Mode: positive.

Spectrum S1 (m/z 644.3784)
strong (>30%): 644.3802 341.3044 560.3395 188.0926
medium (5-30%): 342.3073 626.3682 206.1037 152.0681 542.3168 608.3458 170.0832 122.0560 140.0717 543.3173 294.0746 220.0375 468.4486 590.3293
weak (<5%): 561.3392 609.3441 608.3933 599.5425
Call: Ion C29H59NO12P+, likely [M+H]+ of C29H58NO12P; structure open. Class: Glycerophospholipids. Estimated probability 0.91. Retention time: 468 s.
Annotated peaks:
188.0926 = C8H14NO4+
220.0375 = C7H11NO5P+
294.0746 = C10H17NO7P+
341.3044 = C21H41O3+
561.3392 = C25H54O11P+
590.3293 = C25H53NO12P+
626.3682 = C29H57NO11P+
644.3802 = precursor
Structure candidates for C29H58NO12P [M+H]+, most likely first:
CCCCCCCCCCCCCCCCCC(=O)OCC(O)COP(=O)(O)OCCNCC1(O)OCC(O)C(O)C1O: 0.16
CCCCCCCCCCCCCCCCCC(=O)OC(CO)COP(=O)(O)OCCNCC1(O)OCC(O)C(O)C1O: 0.16
not listed: 0.68

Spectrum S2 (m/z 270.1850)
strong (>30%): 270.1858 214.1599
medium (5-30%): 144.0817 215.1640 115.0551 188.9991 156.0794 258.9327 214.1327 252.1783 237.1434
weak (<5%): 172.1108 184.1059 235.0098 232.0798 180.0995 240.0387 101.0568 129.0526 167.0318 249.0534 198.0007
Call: Composition C18H24NO+; not identified further. Estimated probability 0.91. Retention time: 476 s.
Annotated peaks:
115.0551 = C9H7+
214.1599 = C15H20N+
270.1858 = precursor

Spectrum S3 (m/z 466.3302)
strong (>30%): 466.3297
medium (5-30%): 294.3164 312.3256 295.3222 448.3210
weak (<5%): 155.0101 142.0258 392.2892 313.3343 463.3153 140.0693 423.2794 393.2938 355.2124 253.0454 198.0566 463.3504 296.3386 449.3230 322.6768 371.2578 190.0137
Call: Ion C23H49NO6P+, likely [M+H]+ of C23H48NO6P; structure open. Class: Glycerophospholipids. Estimated probability 0.93. Retention time: 500 s.
Annotated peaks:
142.0258 = C2H9NO4P+
155.0101 = C3H8O5P+
294.3164 = C20H40N+
312.3256 = C20H42NO+
466.3297 = precursor
Structure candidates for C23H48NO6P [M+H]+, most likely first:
CCCCCCCCC=CCCCCCCCCNCCOP(=O)(O)OCC(O)CO (in silico): 0.09
not listed: 0.91

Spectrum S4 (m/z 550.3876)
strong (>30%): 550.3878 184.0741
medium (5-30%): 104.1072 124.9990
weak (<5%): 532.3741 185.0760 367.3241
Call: Lipid: LPC 20:1 (C28H56NO7P, [M+H]+). Retention time: 501 s.
Annotated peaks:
104.1072 = C5H14NO+
124.9990 = C2H6O4P+
184.0741 = C5H15NO4P+
532.3741 = C28H55NO6P+
550.3878 = precursor

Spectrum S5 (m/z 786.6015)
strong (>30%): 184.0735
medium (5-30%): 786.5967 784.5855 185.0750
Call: [M+H]+ of PC 36:2, C44H84NO8P (rule-based lipid annotation). Only the total of carbons and double bonds is known. Retention time: 518 s.
Annotated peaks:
184.0735 = C5H15NO4P+
786.5967 = precursor

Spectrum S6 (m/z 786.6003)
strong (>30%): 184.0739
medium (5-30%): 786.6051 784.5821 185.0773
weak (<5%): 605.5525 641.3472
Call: [M+H]+ of PC 36:2, C44H84NO8P (rule-based lipid annotation). Retention time: 519 s.
Annotated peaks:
184.0739 = C5H15NO4P+
786.6051 = precursor

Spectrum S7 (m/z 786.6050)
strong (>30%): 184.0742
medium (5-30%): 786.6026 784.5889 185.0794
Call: PC 36:2, C44H84NO8P, [M+H]+; phosphatidylcholine by its class-specific fragments. Retention time: 525 s.
Annotated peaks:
184.0742 = C5H15NO4P+
786.6026 = precursor

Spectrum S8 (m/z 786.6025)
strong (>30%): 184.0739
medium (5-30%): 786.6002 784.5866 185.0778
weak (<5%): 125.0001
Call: [M+H]+ of PC 36:2, C44H84NO8P (rule-based lipid annotation). Retention time: 538 s.
Annotated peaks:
184.0739 = C5H15NO4P+
786.6002 = precursor

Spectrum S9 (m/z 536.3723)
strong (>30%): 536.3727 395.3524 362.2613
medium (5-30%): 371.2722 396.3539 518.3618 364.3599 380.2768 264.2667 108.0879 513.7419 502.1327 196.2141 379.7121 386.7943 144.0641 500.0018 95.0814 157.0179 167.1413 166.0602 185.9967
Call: lysophosphatidylethanolamine; LPE 22:1; C27H54NO7P; [M+H]+. Retention time: 548 s.
Annotated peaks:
371.2722 = C21H40O3P+
395.3524 = C25H47O3+
518.3618 = C27H53NO6P+
536.3727 = precursor

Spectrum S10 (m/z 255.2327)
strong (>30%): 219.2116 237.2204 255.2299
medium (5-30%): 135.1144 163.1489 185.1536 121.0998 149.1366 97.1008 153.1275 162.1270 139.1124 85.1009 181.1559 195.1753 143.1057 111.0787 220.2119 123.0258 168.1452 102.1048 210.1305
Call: Composition C16H31O2+; not identified further. Estimated probability 0.99. Retention time: 554 s.
Annotated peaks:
85.1009 = C6H13+
97.1008 = C7H13+
139.1124 = C9H15O+
143.1057 = C8H15O2+
153.1275 = C10H17O+
185.1536 = C11H21O2+
219.2116 = C16H27+
237.2204 = C16H29O+
255.2299 = precursor

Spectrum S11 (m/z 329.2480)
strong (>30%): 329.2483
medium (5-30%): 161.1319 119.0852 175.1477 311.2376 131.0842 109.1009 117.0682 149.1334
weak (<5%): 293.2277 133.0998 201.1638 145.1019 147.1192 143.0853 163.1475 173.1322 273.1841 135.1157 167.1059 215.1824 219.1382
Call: Composition C22H33O2+; not identified further. Estimated probability 1.00. Retention time: 560 s.
Annotated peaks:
109.1009 = C8H13+
119.0852 = C9H11+
143.0853 = C11H11+
145.1019 = C11H13+
149.1334 = C11H17+
161.1319 = C12H17+
163.1475 = C12H19+
167.1059 = C10H15O2+
173.1322 = C13H17+
175.1477 = C13H19+
201.1638 = C15H21+
219.1382 = C14H19O2+
273.1841 = C18H25O2+
311.2376 = C22H31O+
329.2483 = precursor

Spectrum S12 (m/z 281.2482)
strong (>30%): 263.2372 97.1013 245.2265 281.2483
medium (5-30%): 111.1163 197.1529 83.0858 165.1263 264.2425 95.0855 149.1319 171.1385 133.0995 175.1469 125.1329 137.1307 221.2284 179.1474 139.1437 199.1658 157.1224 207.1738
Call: Composition C18H33O2+; not identified further. Class: Fatty Acyls. Estimated probability 1.00. Retention time: 570 s.
Annotated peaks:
83.0858 = C6H11+
95.0855 = C7H11+
97.1013 = C7H13+
111.1163 = C8H15+
125.1329 = C9H17+
149.1319 = C11H17+
157.1224 = C9H17O2+
165.1263 = C11H17O+
171.1385 = C10H19O2+
197.1529 = C12H21O2+
207.1738 = C14H23O+
245.2265 = C18H29+
263.2372 = C18H31O+
281.2483 = precursor

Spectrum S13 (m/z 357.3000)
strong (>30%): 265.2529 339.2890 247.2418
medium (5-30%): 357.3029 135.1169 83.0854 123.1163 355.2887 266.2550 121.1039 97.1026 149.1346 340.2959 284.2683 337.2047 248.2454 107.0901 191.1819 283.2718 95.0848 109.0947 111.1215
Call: Ion C21H41O4+, likely [M+H]+ of C21H40O4; structure open. Class: Glycerolipids. Estimated probability 0.94. Retention time: 570 s.
Annotated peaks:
83.0854 = C6H11+
95.0848 = C7H11+
123.1163 = C9H15+
135.1169 = C10H15+
247.2418 = C18H31+
265.2529 = C18H33O+
339.2890 = C21H39O3+
357.3029 = precursor

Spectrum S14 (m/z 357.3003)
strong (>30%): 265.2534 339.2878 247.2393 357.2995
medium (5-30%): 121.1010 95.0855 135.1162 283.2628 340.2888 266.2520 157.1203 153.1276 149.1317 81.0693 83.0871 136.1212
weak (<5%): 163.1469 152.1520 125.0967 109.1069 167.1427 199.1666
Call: Ion C21H41O4+, likely [M+H]+ of C21H40O4; structure open. Class: Glycerolipids. Estimated probability 0.97. Retention time: 573 s.
Annotated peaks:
81.0693 = C6H9+
95.0855 = C7H11+
121.1010 = C9H13+
135.1162 = C10H15+
149.1317 = C11H17+
153.1276 = C10H17O+
265.2534 = C18H33O+
283.2628 = C18H35O2+
339.2878 = C21H39O3+
357.2995 = precursor

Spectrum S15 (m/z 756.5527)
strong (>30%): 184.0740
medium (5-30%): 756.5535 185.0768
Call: phosphatidylcholine; PC 34:3; C42H78NO8P; [M+H]+. Retention time: 575 s.
Annotated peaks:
184.0740 = C5H15NO4P+
756.5535 = precursor

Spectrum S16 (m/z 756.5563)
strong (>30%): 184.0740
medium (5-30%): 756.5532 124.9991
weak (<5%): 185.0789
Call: PC 34:3, C42H78NO8P, [M+H]+; phosphatidylcholine by its class-specific fragments. Retention time: 576 s.
Annotated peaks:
124.9991 = C2H6O4P+
184.0740 = C5H15NO4P+
756.5532 = precursor

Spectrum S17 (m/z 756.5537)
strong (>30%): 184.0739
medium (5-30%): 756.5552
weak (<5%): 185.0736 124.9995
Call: [M+H]+ of PC 34:3, C42H78NO8P (rule-based lipid annotation). Retention time: 578 s.
Annotated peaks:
184.0739 = C5H15NO4P+
756.5552 = precursor

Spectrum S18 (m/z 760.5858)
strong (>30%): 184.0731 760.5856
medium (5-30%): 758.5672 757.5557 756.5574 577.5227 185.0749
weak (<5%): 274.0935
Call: [M+H]+ of PC 34:1, C42H82NO8P (rule-based lipid annotation). Retention time: 590 s.
Annotated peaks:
184.0731 = C5H15NO4P+
760.5856 = precursor

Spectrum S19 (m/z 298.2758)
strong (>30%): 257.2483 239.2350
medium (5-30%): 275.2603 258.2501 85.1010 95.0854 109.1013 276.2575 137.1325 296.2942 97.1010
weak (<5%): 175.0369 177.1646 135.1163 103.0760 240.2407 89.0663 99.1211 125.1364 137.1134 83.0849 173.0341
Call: Composition C18H36NO2+; not identified further. Estimated probability 0.95. Retention time: 602 s.
Annotated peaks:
85.1010 = C6H13+
95.0854 = C7H11+
97.1010 = C7H13+
103.0760 = C5H11O2+
109.1013 = C8H13+
135.1163 = C10H15+
137.1325 = C10H17+
257.2483 = C16H33O2+

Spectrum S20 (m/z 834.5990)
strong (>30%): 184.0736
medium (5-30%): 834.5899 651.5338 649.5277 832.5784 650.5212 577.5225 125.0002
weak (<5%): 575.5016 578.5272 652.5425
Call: [M+H]+ of PC 40:6, C48H84NO8P (rule-based lipid annotation). Retention time: 608 s.
Annotated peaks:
125.0002 = C2H6O4P+
184.0736 = C5H15NO4P+
575.5016 = C37H67O4+

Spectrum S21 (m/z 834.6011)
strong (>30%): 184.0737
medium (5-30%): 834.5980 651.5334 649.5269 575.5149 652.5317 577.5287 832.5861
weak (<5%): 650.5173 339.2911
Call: Level 3: PC 40:6 | C48H84NO8P | [M+H]+. Only the total of carbons and double bonds is known. Retention time: 610 s.
Annotated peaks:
184.0737 = C5H15NO4P+
575.5149 = C34H72O4P+
652.5317 = C42H70NO4+
834.5980 = precursor

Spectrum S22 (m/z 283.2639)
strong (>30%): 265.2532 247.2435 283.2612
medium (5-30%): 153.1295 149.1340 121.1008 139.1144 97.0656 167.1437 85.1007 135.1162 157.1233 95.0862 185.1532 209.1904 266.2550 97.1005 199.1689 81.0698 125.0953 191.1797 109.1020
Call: Composition C18H35O2+; not identified further. Estimated probability 1.00. Retention time: 613 s.
Annotated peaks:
81.0698 = C6H9+
85.1007 = C6H13+
95.0862 = C7H11+
97.0656 = C6H9O+
97.1005 = C7H13+
109.1020 = C8H13+
121.1008 = C9H13+
125.0953 = C8H13O+
135.1162 = C10H15+
167.1437 = C11H19O+
185.1532 = C11H21O2+
199.1689 = C12H23O2+
209.1904 = C14H25O+
265.2532 = C18H33O+
283.2612 = precursor

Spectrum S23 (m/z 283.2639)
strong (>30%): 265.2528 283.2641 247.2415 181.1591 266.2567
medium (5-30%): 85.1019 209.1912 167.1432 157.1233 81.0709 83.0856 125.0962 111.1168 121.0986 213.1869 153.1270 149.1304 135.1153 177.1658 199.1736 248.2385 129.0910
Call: Composition C18H35O2+; not identified further. Estimated probability 1.00. Retention time: 614 s.
Annotated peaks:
83.0856 = C6H11+
85.1019 = C6H13+
111.1168 = C8H15+
125.0962 = C8H13O+
129.0910 = C7H13O2+
153.1270 = C10H17O+
167.1432 = C11H19O+
181.1591 = C12H21O+
247.2415 = C18H31+
265.2528 = C18H33O+
283.2641 = precursor

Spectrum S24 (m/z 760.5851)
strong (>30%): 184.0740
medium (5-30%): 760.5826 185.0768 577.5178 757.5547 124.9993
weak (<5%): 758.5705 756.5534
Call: Lipid: PC 34:1 (C42H82NO8P, [M+H]+). Retention time: 618 s.
Annotated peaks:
124.9993 = C2H6O4P+
184.0740 = C5H15NO4P+
577.5178 = C37H69O4+
760.5826 = precursor

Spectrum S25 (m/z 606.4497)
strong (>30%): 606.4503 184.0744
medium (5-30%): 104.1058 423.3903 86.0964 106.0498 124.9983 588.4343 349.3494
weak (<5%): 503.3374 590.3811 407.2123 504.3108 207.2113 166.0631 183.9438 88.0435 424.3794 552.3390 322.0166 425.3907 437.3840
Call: Level 3: LPC 24:1 | C32H64NO7P | [M+H]+. The chain is known only by its carbons and double bonds. Retention time: 621 s.
Annotated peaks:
86.0964 = C5H12N+
106.0498 = C3H8NO3+
166.0631 = C5H13NO3P+
207.2113 = C15H27+
424.3794 = C26H50NO3+
606.4503 = precursor

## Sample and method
Species: Mus musculus
Instrument: Bruker impact HD (Q-TOF)
Run details: material: fetal intestine; time: embryonic day 17.5
Study: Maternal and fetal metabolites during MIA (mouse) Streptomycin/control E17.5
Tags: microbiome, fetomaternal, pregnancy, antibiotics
